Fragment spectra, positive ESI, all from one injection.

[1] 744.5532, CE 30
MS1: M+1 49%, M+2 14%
VERY STRONG (50-100%) at m/z 184.0731 [C5H15NO4P+].
WEAK (0-5%) at m/z 60.0814, 86.0969, 124.9997.
Interpretation: C41H79NO8P+; most likely C41H78NO8P as [M+H]+. No structure assigned. Retention 10.5 min.

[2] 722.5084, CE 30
VERY STRONG (50-100%) at m/z 79.0546 [C6H7+], 184.0730 [C5H15NO4P+], 266.2831, 302.7816, 302.8024, 359.2569, 364.2605, 702.0654.
STRONG (20-50%) at m/z 67.0547 [C5H7+], 74.9486, 81.0702 [C6H9+], 91.0544 [C7H7+], 93.0701 [C7H9+], 95.0856 [C7H11+], 98.8556, 133.1012 [C10H13+], 313.2238, 614.6465.
Interpretation: The ion is best explained as C41H73NO7P+. Retention 11.1 min.

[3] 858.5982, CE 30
VERY STRONG (50-100%) at m/z 184.0731 [C5H15NO4P+].
MEDIUM (5-20%) at m/z 86.0969 [C5H12N+], 302.7838, 717.8273.
WEAK (0-5%) at m/z 65.9752, 88.9260, 222.7749, 249.8237, 259.2055, 263.7660, 302.8048, 428.4832, 564.8335, 693.2617, 791.4608, 791.7615.
Interpretation: [M+H]+ of PC 42:8, C50H84NO8P (rule-based lipid annotation). Retention 10.8 min.

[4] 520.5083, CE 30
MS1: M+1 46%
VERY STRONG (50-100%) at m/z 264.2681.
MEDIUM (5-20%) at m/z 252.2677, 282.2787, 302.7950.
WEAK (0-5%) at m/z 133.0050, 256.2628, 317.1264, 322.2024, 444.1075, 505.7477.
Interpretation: Fragments are those of a ceramide. Mass fits Cer 18:1;O2/16:0, C34H67NO3, as [M+H-H2O]+. Retention 10.9 min.

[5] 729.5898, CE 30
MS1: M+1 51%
VERY STRONG (50-100%) at m/z 184.0732 [C5H15NO4P+].
WEAK (0-5%) at m/z 86.0969 [C5H12N+], 125.0000, 302.7923.
Interpretation: [M+H]+ of SM 36:2;O2, C41H81N2O6P. Retention 11.0 min.

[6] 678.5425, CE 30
VERY STRONG (50-100%) at m/z 184.0731 [C5H15NO4P+].
MEDIUM (5-20%) at m/z 302.7880.
WEAK (0-5%) at m/z 79.0360, 86.0968 [C5H12N+], 110.9974, 123.0410, 169.1667, 233.9259, 513.0004.
Interpretation: ether phosphatidylcholine; PC O-29:0; C37H76NO7P; [M+H]+. Retention 11.0 min.

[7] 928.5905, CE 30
VERY STRONG (50-100%) at m/z 95.0859 [C7H11+], 302.7991, 651.5334 [C36H76O7P+].
STRONG (20-50%) at m/z 81.0704 [C6H9+], 83.0860 [C6H11+], 91.0953, 109.1013 [C8H13+], 239.1004, 254.8285, 268.0634, 287.0857, 301.8753, 314.0081, 320.1832, 331.2921, 468.8368, 772.7304, 812.3262.
Interpretation: Level 4: C49H87NO13P+. Retention 11.0 min.

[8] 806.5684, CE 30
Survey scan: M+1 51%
VERY STRONG (50-100%) at m/z 184.0731 [C5H15NO4P+].
WEAK (0-5%) at m/z 60.0814, 86.0969 [C5H12N+], 124.9997.
Interpretation: [M+H]+ of PC 38:6, C46H80NO8P. Retention 10.8 min.

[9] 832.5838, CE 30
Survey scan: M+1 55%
VERY STRONG (50-100%) at m/z 184.0731 [C5H15NO4P+].
MEDIUM (5-20%) at m/z 86.0969 [C5H12N+].
WEAK (0-5%) at m/z 124.9998.
Interpretation: C48H83NO8P+; most likely C48H82NO8P as [M+H]+. No structure assigned. Likely class: Glycerophospholipids. Retention 10.9 min.

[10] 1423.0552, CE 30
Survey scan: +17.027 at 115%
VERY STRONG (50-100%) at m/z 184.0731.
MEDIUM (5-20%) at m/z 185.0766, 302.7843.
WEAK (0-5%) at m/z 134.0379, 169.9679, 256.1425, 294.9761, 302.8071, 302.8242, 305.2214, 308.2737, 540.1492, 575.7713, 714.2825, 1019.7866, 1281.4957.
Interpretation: No confident match or formula. Retention 11.1 min.

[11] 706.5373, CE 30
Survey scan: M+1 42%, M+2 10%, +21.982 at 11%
VERY STRONG (50-100%) at m/z 184.0731 [C5H15NO4P+].
WEAK (0-5%) at m/z 60.0815, 86.0969, 124.9999.
Interpretation: [M+H]+ of PC 30:0, C38H76NO8P. Retention 10.8 min.

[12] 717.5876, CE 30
VERY STRONG (50-100%) at m/z 184.0731 [C5H15NO4P+].
MEDIUM (5-20%) at m/z 302.7909, 703.4079.
WEAK (0-5%) at m/z 124.9996, 145.8408, 186.8204, 209.0039, 220.1764, 281.0708, 304.9924, 368.1721, 395.9749, 403.4643, 448.9570, 473.2251, 515.9333, 535.1340, 576.5083.
Interpretation: Lipid: SM 35:1;O2 (C40H81N2O6P, [M+H]+). Retention 11.1 min.

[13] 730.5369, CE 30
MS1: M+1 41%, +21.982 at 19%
VERY STRONG (50-100%) at m/z 184.0731 [C5H15NO4P+].
MEDIUM (5-20%) at m/z 384.3255, 386.3412.
WEAK (0-5%) at m/z 86.0969 [C5H12N+], 124.9998.
Interpretation: Fragments are those of a phosphatidylcholine. Mass fits PC 32:2, C40H76NO8P, as [M+H]+. Retention 10.7 min.

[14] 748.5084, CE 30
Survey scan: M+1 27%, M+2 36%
VERY STRONG (50-100%) at m/z 184.0734, 302.7866, 563.5027.
STRONG (20-50%) at m/z 57.0705 [C4H9+], 67.0549 [C5H7+], 72.9652, 78.9345, 81.0704 [C6H9+], 83.1081, 86.9838, 95.0858 [C7H11+], 97.1013 [C7H13+], 107.0859 [C8H11+], 121.1014 [C9H13+], 385.3268, 701.7122.
MEDIUM (5-20%) at m/z 129.0330 [C9H5O+], 154.8467.
Interpretation: Lipid: PS 33:1 (C39H74NO10P, [M+H]+). Retention 10.7 min.

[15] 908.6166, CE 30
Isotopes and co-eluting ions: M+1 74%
VERY STRONG (50-100%) at m/z 184.0731 [C5H15NO4P+].
MEDIUM (5-20%) at m/z 86.0967 [C5H12N+], 302.8003.
WEAK (0-5%) at m/z 67.9822, 94.9144, 111.1384, 144.0671, 192.1080, 274.2991, 302.7796, 319.2531, 387.2727, 410.7200, 496.2508, 655.8325, 665.7109, 702.9205, 866.4572.
Interpretation: PC 46:11, C54H86NO8P, [M+H]+; phosphatidylcholine by its class-specific fragments. Retention 10.7 min.

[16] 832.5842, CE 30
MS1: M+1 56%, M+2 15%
VERY STRONG (50-100%) at m/z 184.0731 [C5H15NO4P+].
WEAK (0-5%) at m/z 64.0526, 86.0969 [C5H12N+], 109.8926, 124.9999, 131.8383, 153.0833, 180.9720, 302.7839, 368.7143, 494.5243, 541.5511.
Interpretation: phosphatidylcholine; PC 40:7; C48H82NO8P; [M+H]+. Retention 10.4 min.

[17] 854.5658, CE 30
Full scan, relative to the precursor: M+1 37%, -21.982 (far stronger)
VERY STRONG (50-100%) at m/z 146.9815 [C2H5NaO4P+], 671.5004 [C36H73NaO7P+ (C12H9NO lost)].
STRONG (20-50%) at m/z 86.0970 [C5H12N+], 214.8624.
MEDIUM (5-20%) at m/z 71.0733, 74.9202, 311.7820, 315.9071, 649.5169.
Interpretation: C48H82NNaO8P+; most likely C48H82NO8P as [M+Na]+. No structure assigned. Retention 10.8 min.

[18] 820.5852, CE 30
VERY STRONG (50-100%) at m/z 184.0731 [C5H15NO4P+].
STRONG (20-50%) at m/z 211.9252.
MEDIUM (5-20%) at m/z 302.7910, 339.2887.
WEAK (0-5%) at m/z 118.0944, 198.8161, 211.9430, 304.2750, 324.2003, 413.9279, 592.8056, 729.7868, 731.3262.
Interpretation: Precursor ion composition C47H83NO8P+; no structure assigned. Retention 10.7 min.

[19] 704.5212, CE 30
VERY STRONG (50-100%) at m/z 184.0731 [C5H15NO4P+].
MEDIUM (5-20%) at m/z 185.0766.
WEAK (0-5%) at m/z 86.0968, 124.9998, 302.7855.
Interpretation: C38H75NO8P+; most likely C38H74NO8P as [M+H]+. No structure assigned. Likely class: Glycerophospholipids. Retention 10.8 min.

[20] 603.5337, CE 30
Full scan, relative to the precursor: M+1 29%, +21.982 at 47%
VERY STRONG (50-100%) at m/z 67.0548 [C5H7+], 69.0704 [C5H9+], 83.0860 [C6H11+], 95.0860 [C7H11+], 97.1014 [C7H13+], 109.1014 [C8H13+], 121.1013 [C9H13+], 135.1169 [C10H15+], 302.7855.
STRONG (20-50%) at m/z 81.0704 [C6H9+], 93.0703 [C7H9+], 111.1169 [C8H15+], 123.1173 [C9H15+], 149.1322 [C11H17+].
MEDIUM (5-20%) at m/z 71.0861 [C5H11+], 262.2822, 278.9370, 594.0800.
Interpretation: Ion formula C39H71O4+; adduct and structure open. Likely class: Glycerolipids. Retention 10.6 min.

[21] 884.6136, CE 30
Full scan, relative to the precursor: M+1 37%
VERY STRONG (50-100%) at m/z 184.0731 [C5H15NO4P+].
MEDIUM (5-20%) at m/z 86.0968 [C5H12N+], 302.7958.
WEAK (0-5%) at m/z 124.9998, 198.2455, 267.0256, 285.9653, 303.6723, 587.3367, 702.6791, 744.0800, 790.7549.
Interpretation: phosphatidylcholine; PC 44:9; C52H86NO8P; [M+H]+. Retention 11.1 min.

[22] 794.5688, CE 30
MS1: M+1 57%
VERY STRONG (50-100%) at m/z 184.0731 [C5H15NO4P+].
MEDIUM (5-20%) at m/z 86.0969 [C5H12N+].
WEAK (0-5%) at m/z 60.0814, 125.0000, 184.8043, 302.7811, 302.8033, 306.9951, 605.1076, 687.8094, 714.7584.
Interpretation: Ion formula C45H81NO8P+; adduct and structure open. Retention 10.8 min.

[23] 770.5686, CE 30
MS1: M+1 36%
VERY STRONG (50-100%) at m/z 184.0731 [C5H15NO4P+].
WEAK (0-5%) at m/z 86.0968, 124.9998, 302.7907.
Interpretation: Ion formula C43H81NO8P+; adduct and structure open. Retention 10.7 min.

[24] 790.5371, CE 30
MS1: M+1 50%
VERY STRONG (50-100%) at m/z 67.0548 [C5H7+], 69.0704 [C5H9+], 81.0703 [C6H9+], 91.0546 [C7H7+], 93.0702 [C7H9+], 95.0858 [C7H11+], 121.1012 [C9H13+], 131.0855 [C10H11+], 135.1167 [C10H15+], 649.5184.
STRONG (20-50%) at m/z 79.0547 [C6H7+], 83.0859 [C6H11+], 97.1014 [C7H13+], 105.0700 [C8H9+], 107.0857 [C8H11+], 109.1013 [C8H13+], 117.0699 [C9H9+], 119.0856 [C9H11+].
Interpretation: Fragments are those of a phosphatidylethanolamine. Mass fits PE 40:7, C45H76NO8P, as [M+H]+. Retention 11.0 min.

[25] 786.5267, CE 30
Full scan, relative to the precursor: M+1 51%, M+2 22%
VERY STRONG (50-100%) at m/z 601.5179.
STRONG (20-50%) at m/z 57.0706 [C4H9+], 71.0862 [C5H11+], 81.0704 [C6H9+], 83.0861 [C6H11+], 85.1017 [C6H13+], 93.0702 [C7H9+], 95.0859 [C7H11+], 302.8016.
MEDIUM (5-20%) at m/z 67.0548 [C5H7+], 69.0704 [C5H9+], 97.1015 [C7H13+], 107.0855 [C8H11+], 109.1015 [C8H13+], 121.1009 [C9H13+], 239.2362, 302.7812, 432.5300.
Interpretation: [M+H]+ of PS 36:3, C42H76NO10P (rule-based lipid annotation). Retention 10.7 min.

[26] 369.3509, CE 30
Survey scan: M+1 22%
VERY STRONG (50-100%) at m/z 369.3509 [C27H45+ (precursor)].
STRONG (20-50%) at m/z 95.0859 [C7H11+], 109.1012 [C8H13+], 123.1167 [C9H15+], 135.1164 [C10H15+], 147.1167 [C11H15+], 161.1322 [C12H17+], 189.1637 [C14H21+ (C13H24 lost)], 302.7796, 302.8015.
MEDIUM (5-20%) at m/z 81.0703 [C6H9+], 83.0860 [C6H11+], 149.1323 [C11H17+], 175.1479 [C13H19+ (C14H26 lost)], 177.1639 [C13H21+ (C14H24 lost)], 215.1793 [C16H23+ (C11H22 lost)], 219.2106 [C16H27+ (C11H18 lost)], 229.1950 [C17H25+ (C10H20 lost)].
Interpretation: Ion formula C27H45+; adduct and structure open. Retention 10.9 min.
Structure candidates, most likely first: 5-beta-cholestan-3-beta,6-beta-diol, CC(C)CCCC(C)C1CCC2C3CC(O)C4CC(O)CCC4(C)C3CCC12C as [M+H-2H2O]+ (6%) | Cholesterol, CC(C)CCCC(C)C1CCC2C3CC=C4CC(O)CCC4(C)C3CCC12C as [M+H-H2O]+ (6%) | 5beta-cholestane-3alpha,7alpha-diol, CC(C)CCCC(C)C1CCC2C3C(O)CC4CC(O)CCC4(C)C3CCC12C as [M+H-2H2O]+ (5%) | CC(C)CCCC(C)C1CCC2C3C(O)CC4=CCCCC4(C)C3CCC12C as [M+H-H2O]+ (3%) | none of these (80%)

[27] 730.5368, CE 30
VERY STRONG (50-100%) at m/z 184.0730 [C5H15NO4P+].
MEDIUM (5-20%) at m/z 185.0765.
WEAK (0-5%) at m/z 86.0969, 124.9996, 302.7935, 384.3257, 386.3413, 401.3531.
Interpretation: Ion formula C40H77NO8P+; adduct and structure open. Retention 11.1 min.

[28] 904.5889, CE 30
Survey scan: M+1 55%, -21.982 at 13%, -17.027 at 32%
VERY STRONG (50-100%) at m/z 302.7876, 627.5345 [C41H71O4+].
STRONG (20-50%) at m/z 81.0704 [C6H9+], 95.0859 [C7H11+], 109.1013 [C8H13+], 121.1014 [C9H13+], 135.1169 [C10H15+], 302.8056.
MEDIUM (5-20%) at m/z 67.0548 [C5H7+], 79.0546 [C6H7+], 83.0858 [C6H11+], 93.0702 [C7H9+], 98.0048, 163.1481 [C12H19+], 266.2553, 426.9178, 435.9101, 664.4982.
Interpretation: PI 38:4, C47H83O13P, [M+NH4]+; phosphatidylinositol by its class-specific fragments. Only the total of carbons and double bonds is known. Retention 10.5 min.

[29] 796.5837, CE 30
VERY STRONG (50-100%) at m/z 184.0730 [C5H15NO4P+].
MEDIUM (5-20%) at m/z 86.0967 [C5H12N+].
WEAK (0-5%) at m/z 124.9997, 185.0762, 264.9804, 291.1394, 301.1417, 302.7912, 360.3869, 499.8439, 613.4075, 698.2512.
Interpretation: Ion formula C45H83NO8P+; adduct and structure open. Likely class: Glycerophospholipids. Retention 11.0 min.

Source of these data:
Acquired on: Thermo Q Exactive HF-X Orbitrap
Method: data-dependent MS2, positive mode
Run type: pooled QC
This injection: material: Hep3B Cells; chromatography: Reversed phase; Thermo Accucore C30 (150 x 2.1mm,2.6um)
Project: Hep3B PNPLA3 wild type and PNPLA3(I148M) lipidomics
